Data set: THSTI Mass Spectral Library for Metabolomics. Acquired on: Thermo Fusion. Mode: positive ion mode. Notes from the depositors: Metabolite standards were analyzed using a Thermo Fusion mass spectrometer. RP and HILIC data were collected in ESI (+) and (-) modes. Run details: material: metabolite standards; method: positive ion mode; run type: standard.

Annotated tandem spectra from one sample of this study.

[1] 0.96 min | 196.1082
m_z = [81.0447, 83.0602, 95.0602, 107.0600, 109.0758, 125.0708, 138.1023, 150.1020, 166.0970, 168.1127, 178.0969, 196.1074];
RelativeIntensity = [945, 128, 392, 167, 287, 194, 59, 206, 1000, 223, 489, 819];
assignment = ["C4H5N2+", "C4H7N2+", "C5H7N2+", "C6H7N2+ (loss of C3H7NO2)", "C6H9N2+ (loss of C3H5NO2)", "C6H9N2O+ (loss of C3H5NO)", "C7H12N3+ (loss of C2H2O2)", "C8H12N3+ (loss of CH2O2)", "C8H12N3O+ (loss of CH2O)", "C8H14N3O+ (loss of CO)", "C9H12N3O+ (loss of H2O)", "C9H14N3O2+ precursor"]
-> The ion is C9H14N3O2+. Estimated probability 0.98.
Chance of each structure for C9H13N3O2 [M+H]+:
  3-[5-(hydroxymethyl)imidazol-1-yl]-1-methylpyrrolidin-2-one, CN1CCC(n2cncc2CO)C1=O (18%)
  not listed (82%)

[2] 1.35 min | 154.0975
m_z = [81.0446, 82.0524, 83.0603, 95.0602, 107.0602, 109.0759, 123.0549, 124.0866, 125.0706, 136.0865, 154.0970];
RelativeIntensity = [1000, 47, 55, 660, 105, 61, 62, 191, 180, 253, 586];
assignment = ["C4H5N2+ (loss of C3H7NO)", "", "C4H7N2+ (loss of C3H5NO)", "C5H7N2+ (loss of C2H5NO)", "C6H7N2+ (loss of CH5NO)", "C6H9N2+ (loss of CH3NO)", "", "C6H10N3+ (loss of CH2O)", "C6H9N2O+ (loss of CH3N)", "C7H10N3+ (loss of H2O)", "C7H12N3O+ precursor"]
-> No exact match. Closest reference: Histidinol, NC(CO)Cc1cnc[nH]1 ([M+H]+ 142.0975), shifted by +12.0000 (+C). (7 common, 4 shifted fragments) That gives C7H11N3O ([M+H]+). The link is tentative.

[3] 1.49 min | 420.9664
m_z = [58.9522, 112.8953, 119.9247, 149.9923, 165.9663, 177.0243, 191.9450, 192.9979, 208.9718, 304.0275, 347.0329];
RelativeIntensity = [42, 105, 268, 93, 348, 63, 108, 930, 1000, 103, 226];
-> No annotation.

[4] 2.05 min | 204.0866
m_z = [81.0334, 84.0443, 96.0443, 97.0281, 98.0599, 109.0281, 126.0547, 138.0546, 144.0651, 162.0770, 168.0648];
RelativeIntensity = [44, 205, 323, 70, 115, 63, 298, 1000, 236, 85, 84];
assignment = ["C5H5O+", "C4H6NO+", "C5H6NO+", "C5H5O2+", "C5H8NO+", "C6H5O2+ (loss of C2H9NO3)", "C6H8NO2+ (loss of C2H6O3)", "C7H8NO2+ (loss of CH6O3)", "C6H10NO3+ (loss of C2H4O2)", "C6H12NO4+ (loss of C2H2O)", "C8H10NO3+ (loss of 2 H2O)"]
-> [M+H-H2O]+, C8H15NO6, CC(=O)NC1C(O)OC(CO)C(O)C1O, N-acetylglucosamine [level 2] The spectrum does not separate it from N-Acetyl-D-Mannosamine (CC(O)=NC(C=O)C(O)C(O)C(O)CO). Belongs to Organooxygen compounds.

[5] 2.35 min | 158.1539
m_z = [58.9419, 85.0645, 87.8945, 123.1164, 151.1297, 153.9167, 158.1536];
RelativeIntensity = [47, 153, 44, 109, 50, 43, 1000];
assignment = ["", "C5H9O+ (loss of C4H11N)", "", "C9H15+ (loss of H2O + NH3)", "", "", "C9H20NO+ precursor"]
-> The ion is C9H20NO+. Estimated probability 0.95.
